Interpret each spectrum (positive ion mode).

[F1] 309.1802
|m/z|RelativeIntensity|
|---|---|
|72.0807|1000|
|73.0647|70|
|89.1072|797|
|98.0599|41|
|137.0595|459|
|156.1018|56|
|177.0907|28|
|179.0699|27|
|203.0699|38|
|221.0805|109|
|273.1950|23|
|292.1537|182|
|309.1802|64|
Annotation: Ion C16H25N2O4+, likely [M+H]+ of C16H24N2O4; structure open. Class: Phenols. Elutes at 3.5 min.
Ranked candidates for C16H24N2O4 [M+H]+: COc1cc(CCC(=O)CC(=O)NCCCCN)ccc1O (in silico) 0.19 | other 0.81
Annotated peaks: m/z 72.0807 C4H10N+ | m/z 73.0647 C4H9O+ | m/z 89.1072 C4H13N2+ | m/z 98.0599 C5H8NO+ | m/z 137.0595 C8H9O2+ loss of C8H16N2O2 | m/z 156.1018 C8H14NO2+ loss of C8H11NO2 | m/z 221.0805 C12H13O4+ loss of C4H12N2 | m/z 292.1537 C16H22NO4+ loss of NH3 | m/z 309.1802 precursor

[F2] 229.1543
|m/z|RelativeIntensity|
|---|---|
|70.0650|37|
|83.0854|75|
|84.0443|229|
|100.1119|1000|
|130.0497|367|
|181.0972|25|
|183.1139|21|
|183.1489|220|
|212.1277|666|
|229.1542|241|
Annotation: Ion C11H21N2O3+, likely [M+H]+ of C11H20N2O3; structure open. Class: Carboxylic acids and derivatives. Elutes at 3.6 min.
Ranked candidates for C11H20N2O3 [M+H]+: 2-amino-5-(cyclohexylamino)-5-oxopentanoic acid, NC(CCC(=O)NC1CCCCC1)C(=O)O 0.49 | other 0.51
Annotated peaks: m/z 83.0854 C6H11+ loss of C5H10N2O3 | m/z 84.0443 C4H6NO+ loss of C7H15NO2 | m/z 100.1119 C6H14N+ loss of C5H7NO3 | m/z 130.0497 C5H8NO3+ loss of C6H13N | m/z 183.1489 C10H19N2O+ loss of CH2O2 | m/z 212.1277 C11H18NO3+ loss of NH3 | m/z 229.1542 precursor

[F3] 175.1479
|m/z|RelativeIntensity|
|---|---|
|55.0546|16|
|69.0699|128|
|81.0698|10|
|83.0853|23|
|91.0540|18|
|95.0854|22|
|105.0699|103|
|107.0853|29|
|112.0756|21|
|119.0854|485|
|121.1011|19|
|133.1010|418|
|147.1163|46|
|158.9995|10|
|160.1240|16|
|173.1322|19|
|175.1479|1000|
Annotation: Ion formula C13H19+; adduct and structure open. Elutes at 3.7 min.
Ranked candidates for C13H20O [M+H-H2O]+: 2,5,5-trimethyl-1,3,6,7-tetrahydronaphthalen-2-ol, CC1(O)CC=C2C(=CCCC2(C)C)C1 0.12 | CC1=CC2=CC(O)CC(C)(C)C2CC1 (in silico) 0.03 | other 0.85
Annotated peaks: m/z 69.0699 C5H9+ loss of C8H10 | m/z 83.0853 C6H11+ loss of C7H8 | m/z 95.0854 C7H11+ loss of C6H8 | m/z 105.0699 C8H9+ loss of C5H10 | m/z 107.0853 C8H11+ loss of C5H8 | m/z 119.0854 C9H11+ loss of C4H8 | m/z 133.1010 C10H13+ loss of C3H6 | m/z 147.1163 C11H15+ loss of C2H4 | m/z 175.1479 precursor

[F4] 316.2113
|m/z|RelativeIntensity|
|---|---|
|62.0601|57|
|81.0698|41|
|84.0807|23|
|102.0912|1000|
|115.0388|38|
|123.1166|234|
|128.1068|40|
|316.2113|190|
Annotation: Ion C16H30NO5+, likely [M+H]+ of C16H29NO5; structure open. Class: Fatty Acyls. Elutes at 3.7 min.
Ranked candidates for C16H29NO5 [M+H]+: COC(=O)CCC(=O)OCCN1C(C)(C)CC(O)CC1(C)C 0.11 | CC1(C)CC(OC(=O)CCCC(=O)O)CC(C)(C)N1CCO (in silico) 0.03 | COC(=O)CCC(=O)OC1CC(C)(C)N(CCO)C(C)(C)C1 (in silico) 0.03 | other 0.83
Annotated peaks: m/z 62.0601 C2H8NO+ | m/z 81.0698 C6H9+ | m/z 102.0912 C5H12NO+ | m/z 123.1166 C9H15+ loss of C7H15NO5 | m/z 128.1068 C7H14NO+ loss of C9H16O4 | m/z 316.2113 precursor

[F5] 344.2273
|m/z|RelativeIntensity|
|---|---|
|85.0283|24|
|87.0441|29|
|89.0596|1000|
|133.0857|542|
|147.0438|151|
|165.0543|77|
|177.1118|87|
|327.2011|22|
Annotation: heptaethylene glycol, OCCOCCOCCOCCOCCOCCOCCO; C14H30O8, [M+NH4]+. No standard was run. Elutes at 3.7 min.
Ranked candidates for C14H30O8 [M+NH4]+: heptaethylene glycol, OCCOCCOCCOCCOCCOCCOCCO 0.94 | other 0.06
Annotated peaks: m/z 89.0596 C4H9O2+ (piece *CCOCCO) | m/z 133.0857 C6H13O3+ (piece *CCOCCOCCO) | m/z 147.0438 C9H7O2+ loss of C5H27NO6 | m/z 165.0543 C9H9O3+ loss of C5H25NO5 | m/z 177.1118 C8H17O4+ (piece *CCOCCOCCOCCO)

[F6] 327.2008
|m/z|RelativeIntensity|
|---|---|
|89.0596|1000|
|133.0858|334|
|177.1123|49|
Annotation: heptaethylene glycol, OCCOCCOCCOCCOCCOCCOCCO; C14H30O8, [M+H]+. No standard was run. Class: Organooxygen compounds. Elutes at 3.8 min.
Ranked candidates for C14H30O8 [M+H]+: heptaethylene glycol, OCCOCCOCCOCCOCCOCCOCCO 0.97 | other 0.03
Annotated peaks: m/z 89.0596 C4H9O2+ (piece *CCOCCO) | m/z 133.0858 C6H13O3+ (piece *CCOCCOCCO) | m/z 177.1123 C8H17O4+ (piece *CCOCCOCCOCCO)

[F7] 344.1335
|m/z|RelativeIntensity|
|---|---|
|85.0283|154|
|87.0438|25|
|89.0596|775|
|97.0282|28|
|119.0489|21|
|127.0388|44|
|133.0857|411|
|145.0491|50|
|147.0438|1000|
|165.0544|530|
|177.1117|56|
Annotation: Formula C15H18O8, ion [M+NH4]+. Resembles 3-[4-[(2S,3R,4S,5S,6R)-3,4,5-trihydroxy-6-(hydroxymethyl)oxan-2-yl]oxyphenyl]prop-2-enoic acid (O=C(O)C=Cc1ccc(OC2OC(CO)C(O)C(O)C2O)cc1) but not peak for peak; possibly an isomer. (Organooxygen compounds). Elutes at 3.8 min.
Annotated peaks: m/z 85.0283 C4H5O2+ | m/z 87.0438 C4H7O2+ | m/z 89.0596 C4H9O2+ | m/z 97.0282 C5H5O2+ | m/z 119.0489 C8H7O+ | m/z 127.0388 C6H7O3+ | m/z 133.0857 C6H13O3+ | m/z 145.0491 C6H9O4+ loss of C9H13NO4 | m/z 147.0438 C9H7O2+ loss of C6H15NO6 | m/z 165.0544 C9H9O3+ loss of C6H13NO5

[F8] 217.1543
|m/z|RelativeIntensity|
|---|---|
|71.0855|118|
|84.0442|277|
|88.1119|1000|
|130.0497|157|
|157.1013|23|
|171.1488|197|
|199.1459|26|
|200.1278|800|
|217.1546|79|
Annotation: Ion C10H21N2O3+, likely [M+H]+ of C10H20N2O3; structure open. Elutes at 3.8 min.
Ranked candidates for C10H20N2O3 [M+H]+: 2-amino-5-oxo-5-(pentylamino)pentanoic acid, CCCCCNC(=O)CCC(N)C(=O)O 0.17 | CC(C)CCNC(=O)CCC(N)C(=O)O (in silico) 0.08 | 2-amino-5-(2-methylbutylamino)-5-oxopentanoic acid, CCC(C)CNC(=O)CCC(N)C(=O)O (in silico) 0.05 | other 0.70
Annotated peaks: m/z 71.0855 C5H11+ loss of C5H10N2O3 | m/z 84.0442 C4H6NO+ loss of C6H15NO2 | m/z 88.1119 C5H14N+ loss of C5H7NO3 | m/z 130.0497 C5H8NO3+ loss of C5H13N | m/z 171.1488 C9H19N2O+ loss of CH2O2 | m/z 200.1278 C10H18NO3+ loss of NH3 | m/z 217.1546 precursor

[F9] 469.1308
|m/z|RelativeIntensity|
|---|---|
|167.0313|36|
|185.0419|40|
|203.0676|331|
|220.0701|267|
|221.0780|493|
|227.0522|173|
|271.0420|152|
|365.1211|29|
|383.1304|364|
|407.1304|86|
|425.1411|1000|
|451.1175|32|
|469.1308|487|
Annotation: Ion C19H26NaO12+, likely [M+Na]+ of C19H26O12; structure open. Elutes at 3.9 min.
Annotated peaks: m/z 185.0419 C6H10NaO5+ | m/z 203.0676 C10H12NaO3+ | m/z 220.0701 C10H13NaO4+• | m/z 221.0780 C10H14NaO4+ | m/z 227.0522 C8H12NaO6+ | m/z 271.0420 C9H12NaO8+ loss of C10H14O4 | m/z 383.1304 C16H24NaO9+ loss of C3H2O3 | m/z 407.1304 C18H24NaO9+ loss of CH2O3 | m/z 425.1411 C18H26NaO10+ loss of CO2 | m/z 469.1308 precursor

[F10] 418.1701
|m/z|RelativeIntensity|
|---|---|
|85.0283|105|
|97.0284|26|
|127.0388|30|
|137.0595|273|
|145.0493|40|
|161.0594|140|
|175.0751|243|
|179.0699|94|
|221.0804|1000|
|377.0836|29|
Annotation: Ion C18H28NO10+, likely [M+NH4]+ of C18H24O10; structure open. Elutes at 3.9 min.
Annotated peaks: m/z 85.0283 C4H5O2+ | m/z 137.0595 C8H9O2+ | m/z 161.0594 C10H9O2+ | m/z 175.0751 C11H11O2+ | m/z 179.0699 C10H11O3+ | m/z 221.0804 C12H13O4+ loss of C6H15NO6

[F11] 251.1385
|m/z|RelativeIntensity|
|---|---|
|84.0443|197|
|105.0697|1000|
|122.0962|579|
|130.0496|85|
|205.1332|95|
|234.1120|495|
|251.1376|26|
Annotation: Ion C13H19N2O3+, likely [M+H]+ of C13H18N2O3; structure open. Class: Carboxylic acids and derivatives. Elutes at 4.0 min.
Ranked candidates for C13H18N2O3 [M+H]+: 2-amino-5-oxo-5-(2-phenylethylamino)pentanoic acid, NC(CCC(=O)NCCc1ccccc1)C(=O)O (in silico) 0.23 | other 0.77
Annotated peaks: m/z 84.0443 C4H6NO+ loss of C9H13NO2 | m/z 105.0697 C8H9+ loss of C5H10N2O3 | m/z 122.0962 C8H12N+ loss of C5H7NO3 | m/z 130.0496 C5H8NO3+ loss of C8H11N | m/z 205.1332 C12H17N2O+ loss of CH2O2 | m/z 234.1120 C13H16NO3+ loss of NH3 | m/z 251.1376 precursor

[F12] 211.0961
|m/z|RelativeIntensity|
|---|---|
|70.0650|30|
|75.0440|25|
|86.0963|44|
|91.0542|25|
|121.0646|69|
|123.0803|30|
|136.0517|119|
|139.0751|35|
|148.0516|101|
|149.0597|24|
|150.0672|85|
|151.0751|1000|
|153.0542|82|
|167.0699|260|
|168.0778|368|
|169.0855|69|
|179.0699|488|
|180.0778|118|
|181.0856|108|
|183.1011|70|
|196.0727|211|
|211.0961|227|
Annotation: Ion formula C11H15O4+; adduct and structure open. Elutes at 4.1 min.
Annotated peaks: m/z 121.0646 C8H9O+ loss of C3H6O3 | m/z 136.0517 C8H8O2+• | m/z 148.0516 C9H8O2+• | m/z 151.0751 C9H11O2+ loss of C2H4O2 | m/z 153.0542 C8H9O3+ loss of C3H6O | m/z 167.0699 C9H11O3+ loss of C2H4O | m/z 168.0778 C9H12O3+• | m/z 169.0855 C9H13O3+ loss of C2H2O | m/z 179.0699 C10H11O3+ loss of CH4O | m/z 180.0778 C10H12O3+• | m/z 181.0856 C10H13O3+ loss of CH2O | m/z 183.1011 C10H15O3+ loss of CO | m/z 196.0727 C10H12O4+• | m/z 211.0961 precursor

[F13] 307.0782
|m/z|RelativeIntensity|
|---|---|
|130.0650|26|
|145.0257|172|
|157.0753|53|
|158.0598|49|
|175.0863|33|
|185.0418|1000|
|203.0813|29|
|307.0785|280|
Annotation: Ion C13H16NaO7+, likely [M+Na]+ of C13H16O7; structure open. Class: Organooxygen compounds. Elutes at 4.1 min.
Ranked candidates for C13H16O7 [M+Na]+: Benzoyl-beta-D-glucoside, O=C(OC1OC(CO)C(O)C(O)C1O)c1ccccc1 0.28 | Helicin, O=Cc1ccccc1OC1OC(CO)C(O)C(O)C1O 0.21 | Helicid, O=Cc1ccc(OC2OC(CO)C(O)C(O)C2O)cc1 0.04 | other 0.47
Annotated peaks: m/z 145.0257 C7H6NaO2+ loss of C6H10O5 | m/z 185.0418 C6H10NaO5+ loss of C7H6O2 | m/z 307.0785 precursor

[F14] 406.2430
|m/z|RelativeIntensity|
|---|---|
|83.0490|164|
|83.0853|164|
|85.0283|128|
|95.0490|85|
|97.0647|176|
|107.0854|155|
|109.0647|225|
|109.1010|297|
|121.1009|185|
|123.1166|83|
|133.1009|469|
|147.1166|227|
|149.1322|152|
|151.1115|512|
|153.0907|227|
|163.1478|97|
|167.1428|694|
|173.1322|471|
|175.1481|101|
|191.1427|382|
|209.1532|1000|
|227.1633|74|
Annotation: Ion C19H36NO8+, likely [M+NH4]+ of C19H32O8; structure open. Class: Prenol lipids. Elutes at 4.1 min.
Annotated peaks: m/z 83.0490 C5H7O+ | m/z 83.0853 C6H11+ | m/z 85.0283 C4H5O2+ | m/z 95.0490 C6H7O+ | m/z 97.0647 C6H9O+ | m/z 107.0854 C8H11+ | m/z 109.0647 C7H9O+ | m/z 109.1010 C8H13+ | m/z 121.1009 C9H13+ | m/z 123.1166 C9H15+ | m/z 133.1009 C10H13+ | m/z 147.1166 C11H15+ | m/z 149.1322 C11H17+ | m/z 151.1115 C10H15O+ | m/z 153.0907 C9H13O2+ | m/z 163.1478 C12H19+ | m/z 167.1428 C11H19O+ | m/z 173.1322 C13H17+ | m/z 175.1481 C13H19+ | m/z 191.1427 C13H19O+ | m/z 209.1532 C13H21O2+ loss of C6H15NO6 | m/z 227.1633 C13H23O3+ loss of C6H13NO5

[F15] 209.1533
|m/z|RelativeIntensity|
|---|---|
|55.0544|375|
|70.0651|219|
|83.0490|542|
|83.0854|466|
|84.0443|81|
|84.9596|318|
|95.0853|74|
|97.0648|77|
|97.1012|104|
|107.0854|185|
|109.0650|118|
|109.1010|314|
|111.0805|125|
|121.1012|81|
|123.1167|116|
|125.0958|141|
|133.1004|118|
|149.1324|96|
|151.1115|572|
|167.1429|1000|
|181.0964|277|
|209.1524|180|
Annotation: Level 4: C13H21O2+. Possibly an in-source product of F14. Elutes at 4.1 min.
Annotated peaks: m/z 55.0544 C4H7+ loss of C9H14O2 | m/z 83.0490 C5H7O+ loss of C8H14O | m/z 83.0854 C6H11+ loss of C7H10O2 | m/z 95.0853 C7H11+ loss of C6H10O2 | m/z 97.0648 C6H9O+ loss of C7H12O | m/z 97.1012 C7H13+ loss of C6H8O2 | m/z 107.0854 C8H11+ loss of C5H10O2 | m/z 109.0650 C7H9O+ loss of C6H12O | m/z 109.1010 C8H13+ loss of C5H8O2 | m/z 111.0805 C7H11O+ loss of C6H10O | m/z 121.1012 C9H13+ loss of C4H8O2 | m/z 123.1167 C9H15+ loss of C4H6O2 | m/z 125.0958 C8H13O+ loss of C5H8O | m/z 133.1004 C10H13+ loss of C3H8O2 | m/z 149.1324 C11H17+ loss of C2H4O2 | m/z 151.1115 C10H15O+ loss of C3H6O | m/z 167.1429 C11H19O+ loss of C2H2O | m/z 209.1524 precursor

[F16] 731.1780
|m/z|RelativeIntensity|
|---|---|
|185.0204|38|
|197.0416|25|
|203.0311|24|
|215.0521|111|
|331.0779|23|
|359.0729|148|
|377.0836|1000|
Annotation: Ion formula C32H36NaO18+; adduct and structure open. Class: Organooxygen compounds. Elutes at 4.2 min.
Annotated peaks: m/z 215.0521 C7H12NaO6+ | m/z 359.0729 C16H16NaO8+ | m/z 377.0836 C16H18NaO9+

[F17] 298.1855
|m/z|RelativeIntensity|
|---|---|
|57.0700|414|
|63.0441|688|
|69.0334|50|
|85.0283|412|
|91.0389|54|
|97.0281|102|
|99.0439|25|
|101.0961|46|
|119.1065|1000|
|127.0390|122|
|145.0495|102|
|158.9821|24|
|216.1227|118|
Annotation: Ion C12H28NO7+, likely [M+NH4]+ of C12H24O7; structure open. Class: Organooxygen compounds. Elutes at 4.2 min.
Ranked candidates for C12H24O7 [M+NH4]+: 2-(2-butoxyethoxy)-6-(hydroxymethyl)oxane-3,4,5-triol, CCCCOCCOC1OC(CO)C(O)C(O)C1O (in silico) 0.19 | other 0.81
Annotated peaks: m/z 57.0700 C4H9+ | m/z 63.0441 C2H7O2+ | m/z 69.0334 C4H5O+ | m/z 85.0283 C4H5O2+ | m/z 91.0389 C3H7O3+ | m/z 97.0281 C5H5O2+ | m/z 101.0961 C6H13O+ loss of C6H15NO6 | m/z 119.1065 C6H15O2+ loss of C6H13NO5 | m/z 127.0390 C6H7O3+ loss of C6H21NO4 | m/z 145.0495 C6H9O4+ loss of C6H19NO3 | m/z 216.1227 C10H18NO4+ loss of C2H10O3

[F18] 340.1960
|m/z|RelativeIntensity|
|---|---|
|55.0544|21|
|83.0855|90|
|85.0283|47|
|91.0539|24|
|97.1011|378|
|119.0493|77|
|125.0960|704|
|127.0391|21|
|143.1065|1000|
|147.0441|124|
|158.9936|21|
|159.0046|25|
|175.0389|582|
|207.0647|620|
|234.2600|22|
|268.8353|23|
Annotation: Ion C14H30NO8+, likely [M+NH4]+ of C14H26O8; structure open. Class: Fatty Acyls. Elutes at 4.3 min.
Annotated peaks: m/z 83.0855 C6H11+ | m/z 85.0283 C4H5O2+ | m/z 97.1011 C7H13+ | m/z 119.0493 C8H7O+ | m/z 125.0960 C8H13O+ | m/z 143.1065 C8H15O2+ loss of C6H15NO6 | m/z 147.0441 C9H7O2+ loss of C5H23NO6 | m/z 175.0389 C10H7O3+ loss of C4H23NO5

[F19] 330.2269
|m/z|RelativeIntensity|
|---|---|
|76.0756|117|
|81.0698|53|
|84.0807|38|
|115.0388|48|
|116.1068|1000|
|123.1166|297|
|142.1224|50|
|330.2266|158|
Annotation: Ion C17H32NO5+, likely [M+H]+ of C17H31NO5; structure open. Class: Fatty Acyls. Elutes at 4.3 min.
Ranked candidates for C17H31NO5 [M+H]+: COCCN1C(C)(C)CC(OC(=O)CCCC(=O)O)CC1(C)C (in silico) 0.09 | COCCN1C(C)(C)CC(OC(=O)CCC(=O)OC)CC1(C)C (in silico) 0.06 | other 0.85
Annotated peaks: m/z 76.0756 C3H10NO+ | m/z 81.0698 C6H9+ | m/z 115.0388 C5H7O3+ | m/z 116.1068 C6H14NO+ | m/z 123.1166 C9H15+ | m/z 142.1224 C8H16NO+ loss of C9H16O4 | m/z 330.2266 precursor

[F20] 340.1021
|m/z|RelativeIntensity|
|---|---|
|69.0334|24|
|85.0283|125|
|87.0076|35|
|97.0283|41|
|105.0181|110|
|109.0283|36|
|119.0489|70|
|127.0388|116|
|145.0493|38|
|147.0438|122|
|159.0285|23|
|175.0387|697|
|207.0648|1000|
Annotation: Ion formula C15H18NO8+; adduct and structure open. Elutes at 4.4 min.
Annotated peaks: m/z 85.0283 C4H5O2+ | m/z 97.0283 C5H5O2+ | m/z 105.0181 C3H5O4+ | m/z 119.0489 C8H7O+ | m/z 127.0388 C6H7O3+ | m/z 147.0438 C9H7O2+ loss of C6H11NO6 | m/z 175.0387 C10H7O3+ loss of C5H11NO5 | m/z 207.0648 C11H11O4+ loss of C4H7NO4

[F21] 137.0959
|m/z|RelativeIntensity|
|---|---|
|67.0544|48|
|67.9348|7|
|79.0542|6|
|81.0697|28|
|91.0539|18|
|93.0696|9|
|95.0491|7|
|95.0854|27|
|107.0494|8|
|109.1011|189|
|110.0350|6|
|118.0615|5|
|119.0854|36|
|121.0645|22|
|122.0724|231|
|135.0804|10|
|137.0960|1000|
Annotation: Ion formula C9H13O+; adduct and structure open. Elutes at 4.5 min.
Annotated peaks: m/z 67.0544 C5H7+ loss of C4H6O | m/z 81.0697 C6H9+ loss of C3H4O | m/z 91.0539 C7H7+ loss of C2H6O | m/z 95.0854 C7H11+ loss of C2H2O | m/z 109.1011 C8H13+ loss of CO | m/z 119.0854 C9H11+ loss of H2O | m/z 121.0645 C8H9O+ loss of CH4 | m/z 122.0724 C8H10O+• | m/z 137.0960 precursor

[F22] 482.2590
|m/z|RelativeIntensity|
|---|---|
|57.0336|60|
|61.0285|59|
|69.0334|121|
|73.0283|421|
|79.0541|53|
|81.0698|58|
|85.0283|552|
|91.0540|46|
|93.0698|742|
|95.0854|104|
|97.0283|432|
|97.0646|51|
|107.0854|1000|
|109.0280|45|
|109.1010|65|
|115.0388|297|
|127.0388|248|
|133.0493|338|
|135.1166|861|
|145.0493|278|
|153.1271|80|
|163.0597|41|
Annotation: Ion C21H40NO11+, likely [M+NH4]+ of C21H36O11; structure open. Class: Prenol lipids. Elutes at 4.5 min.
Annotated peaks: m/z 57.0336 C3H5O+ | m/z 61.0285 C2H5O2+ | m/z 69.0334 C4H5O+ | m/z 73.0283 C3H5O2+ | m/z 79.0541 C6H7+ | m/z 81.0698 C6H9+ | m/z 85.0283 C4H5O2+ | m/z 91.0540 C7H7+ | m/z 93.0698 C7H9+ | m/z 95.0854 C7H11+ | m/z 97.0283 C5H5O2+ | m/z 97.0646 C6H9O+ | m/z 107.0854 C8H11+ | m/z 109.0280 C6H5O2+ | m/z 109.1010 C8H13+ | m/z 115.0388 C5H7O3+ | m/z 127.0388 C6H7O3+ | m/z 133.0493 C5H9O4+ | m/z 135.1166 C10H15+ | m/z 145.0493 C6H9O4+ | m/z 153.1271 C10H17O+ | m/z 163.0597 C6H11O5+

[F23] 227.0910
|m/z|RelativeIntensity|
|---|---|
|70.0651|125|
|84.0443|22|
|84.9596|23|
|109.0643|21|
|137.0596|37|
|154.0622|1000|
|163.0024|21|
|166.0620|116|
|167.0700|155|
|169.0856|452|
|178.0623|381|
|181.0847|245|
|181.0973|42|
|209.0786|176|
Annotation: Level 4: C11H14O5 | [M+H]+. Elutes at 4.5 min.
Annotated peaks: m/z 154.0622 C8H10O3+• | m/z 166.0620 C9H10O3+• | m/z 167.0700 C9H11O3+ loss of C2H4O2 | m/z 169.0856 C9H13O3+ loss of C2H2O2 | m/z 178.0623 C10H10O3+• | m/z 181.0847 C10H13O3+ loss of CH2O2

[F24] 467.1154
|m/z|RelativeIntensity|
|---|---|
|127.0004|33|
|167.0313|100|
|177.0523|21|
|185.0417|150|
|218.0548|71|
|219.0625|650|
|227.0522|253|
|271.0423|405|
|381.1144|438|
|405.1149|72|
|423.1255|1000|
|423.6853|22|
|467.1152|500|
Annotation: Ion C19H24NaO12+, likely [M+Na]+ of C19H24O12; structure open. Elutes at 4.6 min.
Annotated peaks: m/z 167.0313 C6H8NaO4+ | m/z 185.0417 C6H10NaO5+ | m/z 219.0625 C10H12NaO4+ | m/z 227.0522 C8H12NaO6+ | m/z 271.0423 C9H12NaO8+ loss of C10H12O4 | m/z 381.1144 C16H22NaO9+ loss of C3H2O3 | m/z 405.1149 C18H22NaO9+ loss of CH2O3 | m/z 423.1255 C18H24NaO10+ loss of CO2 | m/z 467.1152 precursor

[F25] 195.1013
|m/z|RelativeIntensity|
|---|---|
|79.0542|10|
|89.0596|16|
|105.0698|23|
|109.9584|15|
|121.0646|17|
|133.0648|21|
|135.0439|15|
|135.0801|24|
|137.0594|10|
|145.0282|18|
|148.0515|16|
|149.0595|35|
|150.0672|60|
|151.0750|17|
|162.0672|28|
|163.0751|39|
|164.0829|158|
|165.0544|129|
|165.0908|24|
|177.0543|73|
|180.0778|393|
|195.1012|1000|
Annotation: Ion formula C11H15O3+; adduct and structure open. Elutes at 4.6 min.
Annotated peaks: m/z 105.0698 C8H9+ loss of C3H6O3 | m/z 121.0646 C8H9O+ loss of C3H6O2 | m/z 133.0648 C9H9O+ loss of C2H6O2 | m/z 135.0801 C9H11O+ loss of C2H4O2 | m/z 149.0595 C9H9O2+ loss of C2H6O | m/z 150.0672 C9H10O2+• | m/z 151.0750 C9H11O2+ loss of C2H4O | m/z 163.0751 C10H11O2+ loss of CH4O | m/z 164.0829 C10H12O2+• | m/z 165.0544 C9H9O3+ loss of C2H6 | m/z 165.0908 C10H13O2+ loss of CH2O | m/z 180.0778 C10H12O3+• | m/z 195.1012 precursor

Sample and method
Species: Nicotiana benthamiana
MS platform: Q Exactive
Genotype: transient expression of PmSPS1 and KOMT1
Title: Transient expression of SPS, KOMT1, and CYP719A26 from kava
